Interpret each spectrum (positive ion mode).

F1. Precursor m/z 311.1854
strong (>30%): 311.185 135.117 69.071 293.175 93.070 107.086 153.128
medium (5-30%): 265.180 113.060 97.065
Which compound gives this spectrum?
Composition C17H27O5+; not identified further. Eluted at 2.7 min.
Annotated peaks: 311.185 = C17H27O5+ (precursor) | 293.175 = C17H25O4+ | 265.180 = C16H25O3+ | 153.128 = C10H17O+ | 135.117 = C10H15+ | 113.060 = C6H9O2+ | 107.086 = C8H11+ | 97.065 = C6H9O+ | 93.070 = C7H9+ | 69.071 = C5H9+

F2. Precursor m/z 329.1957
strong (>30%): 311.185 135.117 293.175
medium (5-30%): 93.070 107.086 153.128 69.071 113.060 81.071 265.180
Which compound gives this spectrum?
Composition C17H29O6+; not identified further. Eluted at 2.7 min.
Annotated peaks: 311.185 = C17H27O5+ | 293.175 = C17H25O4+ | 265.180 = C16H25O3+ | 153.128 = C10H17O+ | 135.117 = C10H15+ | 113.060 = C6H9O2+ | 107.086 = C8H11+ | 93.070 = C7H9+ | 81.071 = C6H9+ | 69.071 = C5H9+

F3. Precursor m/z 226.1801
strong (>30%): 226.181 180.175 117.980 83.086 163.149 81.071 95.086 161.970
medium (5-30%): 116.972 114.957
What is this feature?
Composition C13H24NO2+; not identified further. Eluted at 2.8 min.
Annotated peaks: 226.181 = C13H24NO2+ (precursor) | 180.175 = C12H22N+ | 163.149 = C12H19+ | 95.086 = C7H11+ | 83.086 = C6H11+ | 81.071 = C6H9+

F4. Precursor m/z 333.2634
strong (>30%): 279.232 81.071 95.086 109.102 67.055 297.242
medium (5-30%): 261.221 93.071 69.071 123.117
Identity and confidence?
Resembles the [M+H]+ spectrum of 13,14-dihydro Prostaglandin F1-alpha (CCCCCC(O)CCC1C(O)CC(O)C1CCCCCCC(=O)O, m/z 359.2792); the precursor differs by -C2H2. 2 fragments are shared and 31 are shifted. Formula C18H36O5, [M+H]+. Probably C2H2 fewer; the site is not known. The link is tentative. Eluted at 2.8 min.
Annotated peaks: 297.242 = C18H33O3+ | 279.232 = C18H31O2+ | 261.221 = C18H29O+ | 123.117 = C9H15+ | 109.102 = C8H13+ | 95.086 = C7H11+ | 93.071 = C7H9+ | 81.071 = C6H9+ | 69.071 = C5H9+ | 67.055 = C5H7+

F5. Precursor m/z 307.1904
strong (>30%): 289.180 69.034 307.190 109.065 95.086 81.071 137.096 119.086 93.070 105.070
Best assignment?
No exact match. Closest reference: FA 18:2;O3 ([M+H-2H2O]+ 293.2111), shifted by +13.9793 (+O -H2). (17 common, 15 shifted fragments) Ion formula C18H27O4+. The scaffold is a hypothesis. Eluted at 2.8 min.
Annotated peaks: 307.190 = C18H27O4+ (precursor) | 289.180 = C18H25O3+ | 137.096 = C9H13O+ | 119.086 = C9H11+ | 109.065 = C7H9O+ | 105.070 = C8H9+ | 95.086 = C7H11+ | 93.070 = C7H9+ | 81.071 = C6H9+ | 69.034 = C4H5O+

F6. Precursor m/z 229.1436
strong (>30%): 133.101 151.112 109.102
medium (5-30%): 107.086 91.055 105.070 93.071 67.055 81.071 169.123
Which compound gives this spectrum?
Level 3: related to the [M+H]+ ion of 10-Methoxy-10-oxodecanoic acid, COC(=O)CCCCCCCCC(=O)O, with +C (+12.0000 Da). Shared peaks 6, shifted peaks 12. Ion C12H21O4+, neutral C12H20O4. The formula is firmer than the structure. Eluted at 2.9 min.
Annotated peaks: 151.112 = C10H15O+ | 133.101 = C10H13+ | 109.102 = C8H13+ | 107.086 = C8H11+ | 105.070 = C8H9+ | 93.071 = C7H9+ | 91.055 = C7H7+ | 81.071 = C6H9+ | 67.055 = C5H7+

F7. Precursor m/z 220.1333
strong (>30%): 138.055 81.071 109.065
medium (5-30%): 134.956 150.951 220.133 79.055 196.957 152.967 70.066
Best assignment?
Composition C13H18NO2+; not identified further. Class: Pyrrolidines. Eluted at 2.9 min.
Annotated peaks: 220.133 = C13H18NO2+ (precursor) | 138.055 = C7H8NO2+ | 109.065 = C7H9O+ | 81.071 = C6H9+ | 79.055 = C6H7+ | 70.066 = C4H8N+

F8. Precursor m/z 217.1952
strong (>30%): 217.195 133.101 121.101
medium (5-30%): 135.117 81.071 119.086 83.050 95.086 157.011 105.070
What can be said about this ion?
Composition C16H25+; not identified further. Eluted at 3.0 min.
Annotated peaks: 217.195 = C16H25+ (precursor) | 135.117 = C10H15+ | 133.101 = C10H13+ | 121.101 = C9H13+ | 119.086 = C9H11+ | 105.070 = C8H9+ | 95.086 = C7H11+ | 81.071 = C6H9+

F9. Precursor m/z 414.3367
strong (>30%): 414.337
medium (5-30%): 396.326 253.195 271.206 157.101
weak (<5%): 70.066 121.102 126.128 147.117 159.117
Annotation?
Solasodine, C27H43NO2, [M+H]+, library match (level 2). SMILES CC1CCC2(NC1)OC1CC3C4CC=C5CC(O)CCC5(C)C4CCC3(C)C1C2C. (Lipids and lipid-like molecules / Steroids and steroid derivatives). Eluted at 3.0 min.
Annotated peaks: 414.337 = C27H44NO2+ (precursor) | 396.326 = C27H42NO+ | 271.206 = C19H27O+ | 253.195 = C19H25+ | 159.117 = C12H15+ | 157.101 = C12H13+ | 147.117 = C11H15+ | 126.128 = C8H16N+ | 121.102 = C9H13+ | 70.066 = C4H8N+

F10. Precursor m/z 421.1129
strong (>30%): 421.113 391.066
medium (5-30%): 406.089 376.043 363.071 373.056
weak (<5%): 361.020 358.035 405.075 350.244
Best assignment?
Likely formula C20H20O10 ([M+H]+, ion C20H21O10+). Class: Flavonoids. Eluted at 3.0 min.
Annotated peaks: 421.113 = C20H21O10+ (precursor) | 406.089 = C19H18O10+• | 391.066 = C18H15O10+ | 373.056 = C18H13O9+

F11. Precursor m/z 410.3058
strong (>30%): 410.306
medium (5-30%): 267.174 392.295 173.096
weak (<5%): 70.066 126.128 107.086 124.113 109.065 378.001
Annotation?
Composition C27H40NO2+; not identified further. Class: Steroids and steroid derivatives. Eluted at 3.0 min.
Annotated peaks: 410.306 = C27H40NO2+ (precursor) | 392.295 = C27H38NO+ | 267.174 = C19H23O+ | 173.096 = C12H13O+ | 126.128 = C8H16N+ | 124.113 = C8H14N+ | 109.065 = C7H9O+ | 107.086 = C8H11+ | 70.066 = C4H8N+

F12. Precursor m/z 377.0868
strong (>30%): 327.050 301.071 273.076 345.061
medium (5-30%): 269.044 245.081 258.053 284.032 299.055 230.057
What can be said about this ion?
Likely formula C18H16O9 ([M+H]+, ion C18H17O9+). Eluted at 3.1 min.
Annotated peaks: 345.061 = C17H13O8+ | 327.050 = C17H11O7+ | 301.071 = C16H13O6+ | 299.055 = C16H11O6+ | 284.032 = C15H8O6+• | 269.044 = C15H9O5+ | 258.053 = C14H10O5+• | 245.081 = C14H13O4+ | 230.057 = C13H10O4+•

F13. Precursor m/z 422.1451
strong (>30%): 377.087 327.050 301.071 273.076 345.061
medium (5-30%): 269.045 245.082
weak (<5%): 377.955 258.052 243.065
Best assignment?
Composition C20H24NO9+; not identified further. Eluted at 3.1 min.
Annotated peaks: 377.087 = C18H17O9+ | 345.061 = C17H13O8+ | 327.050 = C17H11O7+ | 301.071 = C16H13O6+ | 273.076 = C15H13O5+ | 245.082 = C14H13O4+

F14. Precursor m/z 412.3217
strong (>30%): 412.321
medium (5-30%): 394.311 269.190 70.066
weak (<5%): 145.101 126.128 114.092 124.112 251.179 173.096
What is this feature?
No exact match. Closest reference: a known compound, CC1=CC2C=C(C)C(C)C3C(CC(C)C)NC(=O)C23C(=O)CCC2OC(C)(C)OC2CC1 ([M+H-H2O]+ 426.3003), shifted by -13.9793 (+H2 -O). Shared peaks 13, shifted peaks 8. Ion formula C27H42NO2+. The link is tentative. Eluted at 3.1 min.
Annotated peaks: 412.321 = C27H42NO2+ (precursor) | 394.311 = C27H40NO+ | 269.190 = C19H25O+ | 173.096 = C12H13O+ | 145.101 = C11H13+ | 126.128 = C8H16N+ | 124.112 = C8H14N+ | 114.092 = C6H12NO+ | 70.066 = C4H8N+

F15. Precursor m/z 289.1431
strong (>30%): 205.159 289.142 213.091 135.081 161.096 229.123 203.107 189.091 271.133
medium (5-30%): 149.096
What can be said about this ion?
Composition C17H21O4+; not identified further. Eluted at 3.2 min.
Annotated peaks: 289.142 = C17H21O4+ (precursor) | 271.133 = C17H19O3+ | 229.123 = C15H17O2+ | 213.091 = C14H13O2+ | 205.159 = C14H21O+ | 203.107 = C13H15O2+ | 189.091 = C12H13O2+ | 161.096 = C11H13O+ | 149.096 = C10H13O+ | 135.081 = C9H11O+
Ranked candidates: CC(=O)OC1c2c(C)coc2CC2=CC(=O)CC(C)C21C as [M+H]+, p=7% | Tenulin, CC1CC2OC(=O)C3(C)C2C(OC3(C)O)C2(C)C(=O)C=CC12 as [M+H-H2O]+, p=3% | not listed, p=90%

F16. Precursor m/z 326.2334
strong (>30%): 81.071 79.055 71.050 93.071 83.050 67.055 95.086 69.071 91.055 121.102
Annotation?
Composition C18H32NO4+; not identified further. Eluted at 3.2 min.
Annotated peaks: 121.102 = C9H13+ | 95.086 = C7H11+ | 93.071 = C7H9+ | 91.055 = C7H7+ | 83.050 = C5H7O+ | 81.071 = C6H9+ | 79.055 = C6H7+ | 71.050 = C4H7O+ | 69.071 = C5H9+ | 67.055 = C5H7+

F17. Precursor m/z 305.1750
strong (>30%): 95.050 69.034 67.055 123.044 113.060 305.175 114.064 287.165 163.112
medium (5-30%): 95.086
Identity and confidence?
Composition C18H25O4+; not identified further. Eluted at 3.3 min.
Annotated peaks: 305.175 = C18H25O4+ (precursor) | 287.165 = C18H23O3+ | 163.112 = C11H15O+ | 123.044 = C7H7O2+ | 113.060 = C6H9O2+ | 95.086 = C7H11+ | 95.050 = C6H7O+ | 69.034 = C4H5O+ | 67.055 = C5H7+

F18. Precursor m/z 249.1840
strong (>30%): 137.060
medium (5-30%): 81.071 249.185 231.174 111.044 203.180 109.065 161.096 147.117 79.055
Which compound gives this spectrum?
Composition C16H25O2+; not identified further. Eluted at 3.4 min.
Annotated peaks: 249.185 = C16H25O2+ (precursor) | 203.180 = C15H23+ | 161.096 = C11H13O+ | 147.117 = C11H15+ | 137.060 = C8H9O2+ | 111.044 = C6H7O2+ | 109.065 = C7H9O+ | 81.071 = C6H9+ | 79.055 = C6H7+

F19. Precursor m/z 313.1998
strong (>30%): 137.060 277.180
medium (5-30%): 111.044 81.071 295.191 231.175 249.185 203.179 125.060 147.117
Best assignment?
Likely formula C17H28O5 ([M+H]+, ion C17H29O5+). Eluted at 3.4 min.
Annotated peaks: 295.191 = C17H27O4+ | 249.185 = C16H25O2+ | 231.175 = C16H23O+ | 203.179 = C15H23+ | 147.117 = C11H15+ | 137.060 = C8H9O2+ | 125.060 = C7H9O2+ | 111.044 = C6H7O2+ | 81.071 = C6H9+
Ranked candidates for C17H28O5 [M+H]+: 11-(2-hydroxy-3,4-dimethyl-5-oxofuran-2-yl)undecanoic acid, CC1=C(C)C(O)(CCCCCCCCCCC(=O)O)OC1=O, p=46% | not listed, p=54%

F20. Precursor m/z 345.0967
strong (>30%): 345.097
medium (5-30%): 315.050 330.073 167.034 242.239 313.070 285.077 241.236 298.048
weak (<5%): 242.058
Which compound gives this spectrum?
Likely formula C18H16O7 ([M+H]+, ion C18H17O7+). Eluted at 3.4 min.
Annotated peaks: 345.097 = C18H17O7+ (precursor) | 330.073 = C17H14O7+• | 315.050 = C16H11O7+ | 298.048 = C16H10O6+• | 285.077 = C16H13O5+ | 242.058 = C14H10O4+• | 167.034 = C8H7O4+

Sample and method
Organism or sample type: Solanum melongena
Mass spectrometer: Q Exactive
Material: leaves
Extract: ethyl acetate (100%)
Method: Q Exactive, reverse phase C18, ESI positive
Study: sdiv ecometabolomics toydataset
